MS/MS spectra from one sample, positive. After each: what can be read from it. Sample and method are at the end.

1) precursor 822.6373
763.6685	999
184.0736	729	C5H15NO4P+
639.6309	176	C44H81NO+•
762.9451	133
Interpretation: Lipid: PC O-40:5 (C48H88NO7P, [M+H]+). RT = 1305 s

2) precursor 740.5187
599.5023	999	C39H67O4+
184.0730	714	C5H15NO4P+
263.2365	143	C18H31O+
95.0851	94	C7H11+
337.2733	72	C21H37O3+
306.2785	64	C20H36NO+
123.1166	62	C9H15+
109.1009	61	C8H13+
Interpretation: Ion formula C41H75NO8P+; adduct and structure open. Class: Glycerophospholipids. RT = 1091 s

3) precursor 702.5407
339.2886	999	C21H39O3+
313.2734	403	C19H37O3+
364.2607	148	C18H39NO4P+
266.2838	83	C18H36N+
390.2761	61	C20H41NO4P+
95.0852	41	C7H11+
Interpretation: Ion formula C39H77NO7P+; adduct and structure open. Class: Glycerophospholipids. RT = 1307 s

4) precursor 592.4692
104.1066	999	C5H14NO+
592.4689	590	C32H67NO6P+ (precursor)
184.0730	210	C5H15NO4P+
Interpretation: [M+H]+ of LPC O-24:1, C32H66NO6P. RT = 884 s

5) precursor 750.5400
387.2886	999	C25H39O3+
361.2730	583	C23H37O3+
390.2757	228	C20H41NO4P+
364.2605	206	C18H39NO4P+
119.0852	113	C9H11+
203.1790	111	C15H23+
292.2994	109	C20H38N+
266.2837	107	C18H36N+
95.0851	102	C7H11+
133.1009	102	C10H13+
91.0538	95	C7H7+
93.0694	90	C7H9+
121.1009	88	C9H13+
105.0695	80	C8H9+
131.0853	78	C10H11+
107.0851	76	C8H11+
129.0544	68	C6H9O3+
147.1166	56	C11H15+
109.1008	53	C8H13+
269.2257	50	C20H29+
135.1166	50	C10H15+
117.0696	50	C9H9+
145.1010	47	C11H13+
161.1322	41	C12H17+
Interpretation: Ion formula C43H77NO7P+; adduct and structure open. Class: Glycerophospholipids. RT = 1220 s

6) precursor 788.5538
729.4819	999	C41H71NaO7P+ (loss of C3H9N)
146.9816	934	C2H5NaO4P+
605.4892	676
184.0731	539
279.2676	244	C19H35O+
185.0768	174
186.0775	136
583.5081	101	C39H67O3+
788.5565	76	C44H80NNaO7P+ (precursor)
95.0850	40	C7H11+
Interpretation: [M+Na]+ of PC O-36:5, C44H80NO7P. RT = 1190 s

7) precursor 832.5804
184.0723	999	C5H15NO4P+
772.6016	274
773.5909	131
Interpretation: PC 40:7, C48H82NO8P, [M+H]+; phosphatidylcholine by its class-specific fragments. RT = 1128 s

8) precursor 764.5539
146.9816	999	C2H5NaO4P+
705.4815	702	C39H71NaO7P+ (loss of C3H9N)
279.2678	290	C19H35O+
581.4896	223
559.5073	157	C37H67O3+
764.5550	71	C42H80NNaO7P+ (precursor)
95.0851	46	C7H11+
Interpretation: Ion C42H80NNaO7P+, likely [M+Na]+ of C42H80NO7P; structure open. Class: Glycerophospholipids. RT = 1200 s

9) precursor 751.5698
568.5054	999
692.4971	396	C38H72NNaO6P+ (loss of C3H9N)
146.9816	118	C2H5NaO4P+
Interpretation: [M+Na]+ of SM 36:2;O2, C41H81N2O6P. RT = 1121 s

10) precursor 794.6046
184.0720	999	C5H15NO4P+
734.6094	430
653.6403	212
735.6243	140
652.6322	123
733.6642	43
Interpretation: ether phosphatidylcholine; PC O-38:5; C46H84NO7P; [M+H]+. RT = 1249 s

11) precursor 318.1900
99.0436	999	C5H7O2+
157.0855	574	C8H13O3+
97.0643	430	C6H9O+
115.0750	364	C6H11O2+
318.1886	238	C15H28NO6+ (precursor)
101.0592	138	C5H9O2+
113.0591	103	C6H9O2+
141.0906	92	C8H13O2+
123.0800	65	C8H11O+
95.0852	65	C7H11+
109.0644	60	C7H9O+
145.0500	54	C6H9O4+
169.0854	51	C9H13O3+
125.0593	51	C7H9O2+
111.0802	50	C7H11O+
203.0912	47	C9H15O5+
137.0953	47	C9H13O+
109.1010	45	C8H13+
143.0702	45	C7H11O3+
127.0749	42	C7H11O2+
Interpretation: Ion formula C15H28NO6+; adduct and structure open. RT = 855 s

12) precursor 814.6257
184.0733	999	C5H15NO4P+
185.0500	156
795.7314	143
186.0664	66
796.7859	41
Interpretation: Lipid: PC 38:2 (C46H88NO8P, [M+H]+). RT = 1334 s

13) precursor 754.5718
363.2886	999	C23H39O3+
392.2916	173	C20H43NO4P+
294.3146	103	C20H40N+
95.0850	61	C7H11+
Interpretation: Ion formula C43H81NO7P+; adduct and structure open. Class: Glycerophospholipids. RT = 1348 s

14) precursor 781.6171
598.5524	999
722.5449	358	C40H78NNaO6P+ (loss of C3H9N)
146.9816	135	C2H5NaO4P+
599.5569	55
Interpretation: Ion C43H87N2NaO6P+, likely [M+Na]+ of C43H87N2O6P; structure open. Class: Sphingolipids. RT = 1328 s

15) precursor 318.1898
99.0435	999	C5H7O2+
97.0642	409	C6H9O+
157.0853	409	C8H13O3+
115.0749	345	C6H11O2+
101.0593	152	C5H9O2+
123.0799	100	C8H11O+
141.0905	91	C8H13O2+
113.0592	89	C6H9O2+
137.0956	62	C9H13O+
95.0848	58	C7H11+
169.0856	57	C9H13O3+
145.0492	57	C6H9O4+
109.0643	57	C7H9O+
203.0908	50	C9H15O5+
125.0594	50	C7H9O2+
127.0742	44	C7H11O2+
111.0793	40	C7H11O+
Interpretation: Ion C15H28NO6+, likely [M+NH4]+ of C15H24O6; structure open. RT = 915 s

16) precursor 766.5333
583.4684	999
146.9816	932	C2H5NaO4P+
561.4867	473	C36H65O4+
707.4611	286	C38H69NaO8P+ (loss of C3H9N)
766.5339	102	C41H78NNaO8P+ (precursor)
465.2367	58	C23H39NaO6P+
184.0730	54
Interpretation: Ion C41H78NNaO8P+, likely [M+Na]+ of C41H78NO8P; structure open. Class: Glycerophospholipids. RT = 1080 s

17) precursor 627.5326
341.3042	999	C21H41O3+
95.0850	374	C7H11+
627.5317	298	C41H71O4+ (precursor)
119.0851	282	C9H11+
91.0537	270	C7H7+
133.1008	226	C10H13+
203.1790	221	C15H23+
109.1008	216	C8H13+
105.0694	203	C8H9+
93.0694	156	C7H9+
97.1006	126	C7H13+
123.1164	125	C9H15+
121.1008	107	C9H13+
395.3148	106	C24H43O4+
131.0852	104	C10H11+
147.1166	93	C11H15+
107.0849	90	C8H11+
117.0695	88	C9H9+
137.1321	61	C10H17+
267.2672	61	C18H35O+
161.1322	59	C12H17+
157.1006	57	C12H13+
111.1163	56	C8H15+
171.1165	55	C13H15+
145.1009	55	C11H13+
283.2622	47	C18H35O2+
135.1164	45	C10H15+
97.0642	45	C6H9O+
175.1473	44	C13H19+
269.2301	43
143.0853	40	C11H11+
129.0697	40	C10H9+
Interpretation: Ion formula C41H71O4+; adduct and structure open. Class: Glycerolipids. RT = 1268 s

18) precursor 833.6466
650.5839	999
774.5758	327	C44H82NNaO6P+ (loss of C3H9N)
651.5880	248
146.9816	118	C2H5NaO4P+
775.5802	90
Interpretation: Ion C47H91N2NaO6P+, likely [M+Na]+ of C47H91N2O6P; structure open. Class: Sphingolipids. RT = 1332 s

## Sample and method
Species: Homo sapiens
Mass spectrometer: LTQ Velos ETD
Method: LC-MS/MS lipidomics, positive mode
Material: blood plasma
Study: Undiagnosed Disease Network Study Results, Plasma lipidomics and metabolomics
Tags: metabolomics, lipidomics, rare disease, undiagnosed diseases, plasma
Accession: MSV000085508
